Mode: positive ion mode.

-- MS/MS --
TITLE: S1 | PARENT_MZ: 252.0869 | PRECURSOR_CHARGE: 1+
252.0869 ... 169 = precursor
234.0744 ... 52 = C12H12NO4+
207.0858 ... 102
206.0814 ... 1000 = C11H12NO3+
188.0709 ... 116 = C11H10NO2+
146.0606 ... 123 = C9H8NO+
121.0831 ... 42
120.0809 ... 362 = C8H10N+
-> Ion formula C12H14NO5+; adduct and structure open. Likely class: Carboxylic acids and derivatives. Estimated probability 1.00. RT 132 s.

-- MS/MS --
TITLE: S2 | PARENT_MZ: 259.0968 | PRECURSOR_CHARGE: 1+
259.0964 ... 1000 = precursor
241.0867 ... 47 = C15H13O3+
230.0563 ... 42
229.0493 ... 290 = C13H9O4+
227.0711 ... 56 = C14H11O3+
217.0493 ... 77 = C12H9O4+
216.0810 ... 34
205.0517 ... 146 = C11H9O4+
202.0260 ... 49
189.0558 ... 53 = C11H9O3+
-> Ion formula C15H15O4+; adduct and structure open. Estimated probability 1.00. RT 127 s.

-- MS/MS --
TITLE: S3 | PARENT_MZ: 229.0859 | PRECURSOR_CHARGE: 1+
229.0858 ... 1000 = precursor
214.0624 ... 26
213.0542 ... 66 = C13H9O3+
211.0757 ... 30 = C14H11O2+
187.0394 ... 48 = C11H7O3+
185.0596 ... 26 = C12H9O2+
176.0421 ... 21
175.0392 ... 146 = C10H7O3+
159.0434 ... 38 = C10H7O2+
131.0472 ... 25
-> Ion formula C14H13O3+; adduct and structure open. Estimated probability 1.00. RT 130 s.

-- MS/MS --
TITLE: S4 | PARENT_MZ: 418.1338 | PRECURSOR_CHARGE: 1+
231.0478 ... 63
154.0587 ... 107
153.0549 ... 1000 = C8H9O3+
145.0490 ... 69 = C6H9O4+
127.0379 ... 67 = C6H7O3+
121.0286 ... 267 = C7H5O2+
-> Likely formula C17H20O11 ([M+NH4]+, ion C17H24NO11+). Likely class: Organooxygen compounds. Estimated probability 0.94. RT 147 s.
Ranked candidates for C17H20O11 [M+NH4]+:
COC(=O)c1ccccc1OC1OC(COC(=O)CC(=O)O)C(O)C(O)C1O (in silico), p=0.12
COC(=O)c1ccc(OC2OC(COC(=O)CC(=O)O)C(O)C(O)C2O)cc1 (in silico), p=0.03
other, p=0.85

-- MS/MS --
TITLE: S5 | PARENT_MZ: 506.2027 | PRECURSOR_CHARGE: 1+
506.2034 ... 276 = precursor
369.1184 ... 105 = C17H21O9+
208.0697 ... 151
207.0657 ... 1000 = C11H11O4+
176.0417 ... 43
175.0388 ... 282 = C10H7O3+
147.0448 ... 98 = C9H7O2+
138.0914 ... 116 = C8H12NO+
121.0651 ... 134 = C8H9O+
119.0489 ... 47 = C8H7O+
-> Likely formula C25H31NO10 ([M+H]+, ion C25H32NO10+). Estimated probability 0.98. RT 145 s.
Ranked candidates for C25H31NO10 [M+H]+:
COc1cc(C=CC(=O)OCC2OC(Oc3ccc(CCN)cc3)C(O)C(O)C2O)cc(OC)c1O (in silico), p=0.19
other, p=0.81

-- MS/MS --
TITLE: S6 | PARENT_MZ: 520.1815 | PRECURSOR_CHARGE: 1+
520.1835 ... 59 = precursor
374.1319 ... 82
373.1284 ... 331 = C20H21O7+
355.1179 ... 78 = C20H19O6+
325.1078 ... 66 = C19H17O5+
179.0688 ... 48
178.0595 ... 79
177.0554 ... 1000 = C10H9O3+
175.0391 ... 43 = C10H7O3+
145.0285 ... 257 = C9H5O2+
-> Ion formula C25H30NO11+; adduct and structure open. Likely class: Carboxylic acids and derivatives. Estimated probability 0.97. RT 143 s.

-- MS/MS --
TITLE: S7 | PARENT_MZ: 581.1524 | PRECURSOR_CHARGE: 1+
581.1511 ... 1000 = precursor
449.1038 ... 644
431.0999 ... 168 = C21H19O10+
413.0873 ... 209 = C21H17O9+
395.0764 ... 129
359.0806 ... 227 = C11H19O13+
330.0718 ... 130
329.0694 ... 900 = C10H17O12+
300.0583 ... 177
299.0573 ... 263 = C16H11O6+
-> Ion formula C26H29O15+; adduct and structure open. Likely class: Flavonoids. Estimated probability 1.00. RT 141 s.

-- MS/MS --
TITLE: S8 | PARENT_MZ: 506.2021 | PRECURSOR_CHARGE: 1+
488.1940 ... 983 = C25H30NO9+
326.1419 ... 637 = C19H20NO4+
325.1086 ... 155 = C19H17O5+
259.0901 ... 142
252.0860 ... 185 = C12H14NO5+
229.0860 ... 135 = C14H13O3+
207.0660 ... 223 = C11H11O4+
178.0574 ... 130
177.0542 ... 1000 = C10H9O3+
145.0304 ... 204
-> Likely formula C25H31NO10 ([M+H]+, ion C25H32NO10+). Estimated probability 0.94. RT 133 s.

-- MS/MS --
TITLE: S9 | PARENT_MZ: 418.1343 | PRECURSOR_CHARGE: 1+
249.0607 ... 256 = C9H13O8+
231.0511 ... 411 = C9H11O7+
159.0284 ... 274 = C6H7O5+
153.0555 ... 515 = C8H9O3+
145.0499 ... 1000 = C6H9O4+
127.0392 ... 845 = C6H7O3+
109.0275 ... 180 = C6H5O2+
105.0173 ... 249 = C3H5O4+
97.0296 ... 186 = C5H5O2+
85.0282 ... 217 = C4H5O2+
-> Likely formula C17H20O11 ([M+NH4]+, ion C17H24NO11+). Likely class: Organooxygen compounds. Estimated probability 1.00. RT 159 s.
Ranked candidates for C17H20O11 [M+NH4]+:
COC(=O)c1ccccc1OC1OC(COC(=O)CC(=O)O)C(O)C(O)C1O (in silico), p=0.11
other, p=0.89

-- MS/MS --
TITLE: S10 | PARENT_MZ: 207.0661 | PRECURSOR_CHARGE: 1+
207.0661 ... 1000 = precursor
179.0734 ... 141
176.0429 ... 154
175.0382 ... 436 = C10H7O3+
164.0789 ... 76
149.0249 ... 215 = C8H5O3+
147.0450 ... 628 = C9H7O2+
119.0490 ... 179 = C8H7O+
109.0721 ... 89
91.0548 ... 69 = C7H7+
-> Ion formula C11H11O4+; adduct and structure open. Estimated probability 0.99. RT 151 s.

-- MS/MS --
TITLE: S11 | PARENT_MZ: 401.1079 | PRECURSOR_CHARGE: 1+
401.1042 ... 133 = precursor
178.0551 ... 67
177.0547 ... 1000 = C10H9O3+
145.0286 ... 178 = C9H5O2+
-> Likely formula C17H20O11 ([M+H]+, ion C17H21O11+). Estimated probability 0.96. RT 120 s.

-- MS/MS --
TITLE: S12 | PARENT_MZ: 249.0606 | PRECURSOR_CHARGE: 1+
231.0503 ... 279 = C9H11O7+
166.0875 ... 206
159.0298 ... 201 = C6H7O5+
145.0482 ... 384
127.0398 ... 1000 = C6H7O3+
105.0190 ... 273 = C3H5O4+
97.0292 ... 257 = C5H5O2+
87.0065 ... 181 = C3H3O3+
85.0278 ... 740 = C4H5O2+
81.0342 ... 189 = C5H5O+
-> Ion formula C9H13O8+; adduct and structure open. Estimated probability 0.99. RT 158 s.
Ranked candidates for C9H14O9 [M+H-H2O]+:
O=C(O)CC(=O)OCC1OC(O)C(O)C(O)C1O, p=0.20
other, p=0.80

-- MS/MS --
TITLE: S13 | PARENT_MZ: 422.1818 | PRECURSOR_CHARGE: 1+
422.1810 ... 943 = precursor
261.1321 ... 120
260.1292 ... 536 = C15H18NO3+
243.1209 ... 217
242.1176 ... 1000 = C15H16NO2+
212.0682 ... 98
210.0937 ... 214
189.0754 ... 123
188.0710 ... 427 = C11H10NO2+
177.0551 ... 79 = C10H9O3+
-> Likely formula C21H27NO8 ([M+H]+, ion C21H28NO8+). Likely class: Quinolines and derivatives. Estimated probability 0.90. RT 122 s.
Ranked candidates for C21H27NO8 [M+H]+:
COc1c2c(nc3ccccc13)OC(C)(C)C(OC1OC(CO)C(O)C(O)C1O)C2 (in silico), p=0.12
other, p=0.88

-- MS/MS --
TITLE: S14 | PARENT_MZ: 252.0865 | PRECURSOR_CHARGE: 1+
234.0758 ... 240 = C12H12NO4+
234.0535 ... 68
207.0868 ... 162
206.0815 ... 1000 = C11H12NO3+
188.0711 ... 114 = C11H10NO2+
147.0468 ... 109
146.0592 ... 174 = C9H8NO+
120.0806 ... 426 = C8H10N+
118.0648 ... 77 = C8H8N+
105.0215 ... 85
-> Ion formula C12H14NO5+; adduct and structure open. Estimated probability 1.00. RT 134 s.

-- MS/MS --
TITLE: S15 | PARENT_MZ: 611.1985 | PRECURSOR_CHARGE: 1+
465.1390 ... 147 = C22H25O11+
449.1439 ... 102 = C22H25O10+
431.1355 ... 65 = C22H23O9+
304.0901 ... 160
303.0865 ... 1000 = C16H15O6+
177.0557 ... 137 = C10H9O3+
153.0191 ... 107 = C7H5O4+
147.0652 ... 87 = C6H11O4+
129.0551 ... 80 = C6H9O3+
85.0280 ... 101 = C4H5O2+
-> C28H34O15, seen as [M+H]+. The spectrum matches Hesperidin, COc1ccc(C2CC(=O)c3c(O)cc(OC4OC(COC5OC(C)C(O)C(O)C5O)C(O)C(O)C4O)cc3O2)cc1O (MSI level 2). The isomer 7-[(2-O-alpha-L-Rhamnopyranosyl-beta-D-glucopyranosyl)oxy]-4',5-dihydroxy-3'-methoxyflavanone (COc1cc(C2CC(=O)c3c(O)cc(OC4OC(CO)C(O)C(O)C4OC4OC(C)C(O)C(O)C4O)cc3O2)ccc1O) fits about as well. RT 145 s.

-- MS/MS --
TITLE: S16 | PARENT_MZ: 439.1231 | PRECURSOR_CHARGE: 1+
313.0939 ... 178 = C14H17O8+
295.0823 ... 200 = C14H15O7+
289.0494 ... 44
193.0508 ... 98 = C10H9O4+
169.0494 ... 209 = C8H9O4+
153.1279 ... 71 = C10H17O+
152.0424 ... 77
151.0394 ... 1000 = C8H7O3+
127.0398 ... 272 = C6H7O3+
85.0289 ... 63 = C4H5O2+
-> Likely formula C20H22O11 ([M+H]+, ion C20H23O11+). Likely class: Tannins. Estimated probability 0.95. RT 133 s.
Ranked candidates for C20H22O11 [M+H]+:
COc1cc(C(=O)OCC2OC(Oc3cc(O)cc(O)c3)C(O)C(O)C2O)ccc1O, p=0.24
COc1cc(C(=O)OCC2OC(Oc3c(C)occc3=O)C(O)C(O)C2O)ccc1O (in silico), p=0.15
other, p=0.61

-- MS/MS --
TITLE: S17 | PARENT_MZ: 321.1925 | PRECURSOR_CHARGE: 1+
321.1921 ... 1000 = precursor
304.1623 ... 42
248.1288 ... 87 = C14H18NO3+
178.0582 ... 81
177.0549 ... 953 = C10H9O3+
145.0289 ... 228 = C9H5O2+
128.1177 ... 80 = C6H14N3+
-> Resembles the [M+H]+ spectrum of Feruloyl agmatine (COc1cc(C=CC(=O)NCCCCN=C(N)N)ccc1O, m/z 307.1765); the precursor differs by +CH2. Formula C16H24N4O3, [M+H]+. Most simply one more CH2 (methylated form or homolog), position undetermined. The scaffold is a hypothesis. RT 124 s.

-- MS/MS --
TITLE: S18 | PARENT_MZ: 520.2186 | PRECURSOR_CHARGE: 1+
520.2177 ... 1000 = precursor
369.1181 ... 46 = C17H21O9+
219.0997 ... 89
208.0690 ... 78
207.0655 ... 571 = C11H11O4+
175.0393 ... 195 = C10H7O3+
152.1067 ... 126 = C9H14NO+
147.0444 ... 62 = C9H7O2+
121.0651 ... 90 = C8H9O+
119.0498 ... 35 = C8H7O+
-> Likely formula C26H33NO10 ([M+H]+, ion C26H34NO10+). Likely class: Cinnamic acids and derivatives. Estimated probability 0.97. RT 147 s.
Ranked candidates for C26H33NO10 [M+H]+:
CNCCc1ccc(OC2OC(COC(=O)C=Cc3cc(OC)c(O)c(OC)c3)C(O)C(O)C2O)cc1 (in silico), p=0.21
other, p=0.79

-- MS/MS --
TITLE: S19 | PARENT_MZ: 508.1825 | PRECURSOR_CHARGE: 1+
508.1822 ... 1000 = precursor
281.0822 ... 45 = C17H13O4+
261.1316 ... 68
260.1286 ... 397 = C15H18NO3+
243.1199 ... 109
242.1180 ... 623 = C15H16NO2+
212.0713 ... 78 = C13H10NO2+
210.0911 ... 90 = C14H12NO+
188.0705 ... 138 = C11H10NO2+
177.0540 ... 72 = C10H9O3+
-> Likely formula C24H29NO11 ([M+H]+, ion C24H30NO11+). Likely class: Quinolines and derivatives. Estimated probability 0.91. RT 141 s.

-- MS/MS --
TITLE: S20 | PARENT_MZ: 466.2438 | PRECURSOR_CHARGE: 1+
466.2442 ... 1000 = precursor
449.2309 ... 120
448.2332 ... 340 = C24H34NO7+
303.0512 ... 93
149.0947 ... 65
138.0929 ... 292 = C8H12NO+
122.0645 ... 96
121.1009 ... 352 = C9H13+
121.0649 ... 411 = C8H9O+
93.0695 ... 84 = C7H9+
-> Likely formula C24H35NO8 ([M+H]+, ion C24H36NO8+). Estimated probability 0.92. RT 154 s.

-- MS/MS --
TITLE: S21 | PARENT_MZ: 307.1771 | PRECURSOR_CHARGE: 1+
307.1771 ... 1000 = precursor
248.1315 ... 28
178.0571 ... 41
177.0549 ... 651 = C10H9O3+
149.0598 ... 33 = C9H9O2+
145.0293 ... 154 = C9H5O2+
131.1285 ... 29 = C5H15N4+
114.1035 ... 43 = C5H12N3+
-> Ion formula C15H23N4O3+; adduct and structure open. Estimated probability 1.00. RT 119 s.

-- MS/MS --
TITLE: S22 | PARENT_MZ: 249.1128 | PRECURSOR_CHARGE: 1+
249.1130 ... 1000 = precursor
231.1006 ... 131 = C14H15O3+
204.0789 ... 83
189.0906 ... 59 = C12H13O2+
159.0803 ... 217 = C11H11O+
144.0540 ... 62
141.0716 ... 44 = C11H9+
131.0841 ... 67
128.0623 ... 55
97.0299 ... 59 = C5H5O2+
-> Level 4: C14H17O4+. RT 143 s.

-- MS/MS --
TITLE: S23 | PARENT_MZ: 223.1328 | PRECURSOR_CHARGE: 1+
223.1322 ... 1000 = precursor
205.1246 ... 351
167.0705 ... 888 = C9H11O3+
159.1174 ... 205 = C12H15+
149.0598 ... 980 = C9H9O2+
145.1017 ... 189 = C11H13+
119.0864 ... 243 = C9H11+
113.0235 ... 224 = C5H5O3+
85.0251 ... 220
81.0709 ... 208 = C6H9+
-> Ion formula C13H19O3+; adduct and structure open. Estimated probability 1.00. RT 123 s.

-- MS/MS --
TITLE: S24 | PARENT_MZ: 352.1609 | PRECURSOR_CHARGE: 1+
352.1607 ... 552 = precursor
249.0595 ... 882 = C9H13O8+
231.0524 ... 331
201.0532 ... 211
195.0995 ... 234
159.0272 ... 182
145.0494 ... 1000 = C6H9O4+
127.0363 ... 574
105.0176 ... 395 = C3H5O4+
85.0294 ... 473 = C4H5O2+
-> Likely formula C14H22O9 ([M+NH4]+, ion C14H26NO9+). Estimated probability 0.93. RT 135 s.
Ranked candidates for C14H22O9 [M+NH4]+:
CC(C)=CCOC1OC(COC(=O)CC(=O)O)C(O)C(O)C1O (in silico), p=0.08
C=CC(C)(C)OC1OC(COC(=O)CC(=O)O)C(O)C(O)C1O (in silico), p=0.03
other, p=0.89

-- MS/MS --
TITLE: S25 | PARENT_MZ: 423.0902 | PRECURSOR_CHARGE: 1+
423.0895 ... 1000 = precursor
309.0672 ... 37
247.0429 ... 424 = C7H12NaO8+
217.0472 ... 33 = C10H10NaO4+
199.0391 ... 166 = C12H7O3+
178.0481 ... 48
177.0547 ... 465 = C10H9O3+
147.0415 ... 120 = C7H8NaO2+
145.0288 ... 220 = C9H5O2+
117.0350 ... 72 = C8H5O+
-> Likely formula C17H20O11 ([M+Na]+, ion C17H20NaO11+). Estimated probability 0.91. RT 115 s.
Ranked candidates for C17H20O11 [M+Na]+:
COc1cc(C=CC(=O)OC(C(=O)O)C(O)C(OC)C(O)C(=O)O)ccc1O, p=0.13
other, p=0.87

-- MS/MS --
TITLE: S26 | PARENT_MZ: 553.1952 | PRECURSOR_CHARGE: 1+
535.1772 ... 84 = C26H31O12+
374.1352 ... 67
373.1295 ... 234 = C20H21O7+
355.1163 ... 72 = C20H19O6+
325.1048 ... 75 = C19H17O5+
179.0668 ... 72
178.0592 ... 171
177.0549 ... 1000 = C10H9O3+
145.0299 ... 322 = C9H5O2+
117.0332 ... 62 = C8H5O+
-> Likely formula C26H32O13 ([M+H]+, ion C26H33O13+). Estimated probability 0.92. RT 137 s.

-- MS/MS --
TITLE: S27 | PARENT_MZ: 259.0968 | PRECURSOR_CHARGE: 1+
259.0959 ... 1000 = precursor
242.1167 ... 29
229.0481 ... 224 = C13H9O4+
227.0700 ... 47 = C14H11O3+
217.0839 ... 29
217.0479 ... 75
205.0500 ... 48 = C11H9O4+
201.0567 ... 75 = C12H9O3+
189.0525 ... 57
173.0592 ... 36 = C11H9O2+
-> Ion formula C15H15O4+; adduct and structure open. Estimated probability 0.99. RT 161 s.
Ranked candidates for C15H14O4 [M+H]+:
5-Methoxyseselin, COc1cc2c(c3oc(=O)ccc13)C=CC(C)(C)O2, p=0.24
Alloxanthoxyletin, COc1cc2oc(=O)ccc2c2c1C=CC(C)(C)O2, p=0.14
Xanthoxyletin, COc1c2c(cc3oc(=O)ccc13)OC(C)(C)C=C2, p=0.07
4-methoxy-8,8-dimethylpyrano[2,3-f]chromen-2-one, COc1cc(=O)oc2c3c(ccc12)OC(C)(C)C=C3, p=0.06
other, p=0.49

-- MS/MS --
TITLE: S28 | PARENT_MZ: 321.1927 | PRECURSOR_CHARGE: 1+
321.1926 ... 1000 = precursor
304.1638 ... 38 = C16H22N3O3+
248.1300 ... 80 = C14H18NO3+
178.0585 ... 40
177.0551 ... 958 = C10H9O3+
145.0283 ... 203 = C9H5O2+
128.1184 ... 64 = C6H14N3+
-> Level 3: related to the [M+H]+ ion of Feruloyl agmatine, COc1cc(C=CC(=O)NCCCCN=C(N)N)ccc1O, with +CH2 (+14.0157 Da). Ion C16H25N4O3+, neutral C16H24N4O3. Likely change: one more CH2 (methylated form or homolog). Treat the relationship as a lead only. RT 126 s.

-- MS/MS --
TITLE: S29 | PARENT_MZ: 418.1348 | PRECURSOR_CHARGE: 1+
249.0605 ... 247 = C9H13O8+
231.0505 ... 456 = C9H11O7+
159.0288 ... 311 = C6H7O5+
153.0555 ... 417 = C8H9O3+
145.0502 ... 1000 = C6H9O4+
127.0393 ... 735 = C6H7O3+
121.0288 ... 151 = C7H5O2+
105.0179 ... 309 = C3H5O4+
97.0282 ... 196 = C5H5O2+
85.0283 ... 194 = C4H5O2+
-> Likely formula C17H20O11 ([M+NH4]+, ion C17H24NO11+). Likely class: Organooxygen compounds. Estimated probability 1.00. RT 158 s.
Ranked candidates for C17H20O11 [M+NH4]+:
COC(=O)c1ccccc1OC1OC(COC(=O)CC(=O)O)C(O)C(O)C1O (in silico), p=0.11
other, p=0.89

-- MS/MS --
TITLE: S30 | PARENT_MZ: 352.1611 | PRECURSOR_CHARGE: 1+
352.1584 ... 260 = precursor
332.0657 ... 228
249.0604 ... 1000 = C9H13O8+
231.0492 ... 646
207.0656 ... 522 = C11H11O4+
159.0290 ... 241 = C6H7O5+
145.0492 ... 606 = C6H9O4+
127.0389 ... 562 = C6H7O3+
105.0178 ... 502 = C3H5O4+
85.0288 ... 299 = C4H5O2+
-> Likely formula C14H22O9 ([M+NH4]+, ion C14H26NO9+). Estimated probability 0.94. RT 133 s.
Ranked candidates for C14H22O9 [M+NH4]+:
CC(C)=CCOC1OC(COC(=O)CC(=O)O)C(O)C(O)C1O (in silico), p=0.08
C=CC(C)(C)OC1OC(COC(=O)CC(=O)O)C(O)C(O)C1O (in silico), p=0.03
other, p=0.89

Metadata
Sample origin: Citrus sinensis
Mass spectrometer: maXis 4G
Preparation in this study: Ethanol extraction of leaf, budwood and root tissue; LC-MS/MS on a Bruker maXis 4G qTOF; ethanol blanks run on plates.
Disease rating: 2.5
Material: Budwood
Setting: orchard grove
Genotype: rootstock Swingle
Strain: Valencia scion
Extract: ethanol
Project: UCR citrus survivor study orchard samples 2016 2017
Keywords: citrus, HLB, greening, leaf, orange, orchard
